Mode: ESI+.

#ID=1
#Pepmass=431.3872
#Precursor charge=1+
mz 83.085 intens 3 "C6H11+"
mz 97.101 intens 5 "C7H13+"
mz 111.117 intens 6 "C8H15+"
mz 125.132 intens 4 "C9H17+"
mz 165.091 intens 100 "C10H13O2+"
mz 166.094 intens 9
mz 431.386 intens 40 "C29H51O2+ (precursor)"
ID: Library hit: alpha-Tocopherol; C29H50O2; [M+H]+; Cc1c(C)c2c(c(C)c1O)CCC(C)(CCCC(C)CCCC(C)CCCC(C)C)O2. Chain isomers are possible. (Prenol lipids). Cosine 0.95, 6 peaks. RT 17.9 min.

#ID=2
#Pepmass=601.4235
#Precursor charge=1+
mz 95.047 intens 8
mz 95.086 intens 11
mz 107.085 intens 13 "C8H11+"
mz 109.101 intens 9 "C8H13+"
mz 119.084 intens 11
mz 121.099 intens 11
mz 123.117 intens 12
mz 133.100 intens 11
mz 135.115 intens 8
mz 145.100 intens 13 "C11H13+"
mz 147.118 intens 13
mz 157.103 intens 12
mz 159.117 intens 10 "C12H15+"
mz 161.097 intens 11
mz 165.126 intens 100 "C11H17O+"
mz 177.054 intens 12 "C10H9O3+"
mz 177.164 intens 12
mz 187.150 intens 8
mz 191.142 intens 10 "C13H19O+"
mz 313.272 intens 10 "C19H37O3+"
mz 395.254 intens 10
mz 601.426 intens 12 "C40H57O4+ (precursor)"
ID: Ion formula C40H57O4+; adduct and structure open. Likely class: Prenol lipids. Estimated probability 1.00. RT 17.8 min.

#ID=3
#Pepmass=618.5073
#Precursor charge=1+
mz 81.071 intens 8
mz 107.085 intens 9 "C8H11+"
mz 109.101 intens 15 "C8H13+"
mz 121.100 intens 9
mz 133.099 intens 8
mz 135.116 intens 11
mz 147.116 intens 13
mz 149.132 intens 9
mz 159.117 intens 9 "C12H15+"
mz 165.126 intens 19 "C11H17O+"
mz 247.205 intens 8 "C17H27O+"
mz 249.223 intens 9
mz 261.220 intens 22 "C18H29O+"
mz 321.242 intens 35 "C20H33O3+"
mz 323.255 intens 100 "C20H35O3+"
mz 324.259 intens 9
mz 335.257 intens 77 "C21H35O3+"
mz 336.261 intens 8
mz 337.274 intens 43 "C21H37O3+"
mz 583.469 intens 51 "C38H63O4+ loss of H2O + NH3"
mz 584.465 intens 8 "C37H62NO4+ loss of CH6O"
mz 601.482 intens 22 "C38H65O5+ loss of NH3"
ID: [M+NH4]+ of DG 35:5, C38H64O5 (rule-based lipid annotation). Only the total of carbons and double bonds is known. RT 17.8 min.

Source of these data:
Source given for the study: eudicotyledons
MS platform: Maxis II q-TOF
Preparation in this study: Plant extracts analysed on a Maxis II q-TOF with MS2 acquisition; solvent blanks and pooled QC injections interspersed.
Title: Various plant parts
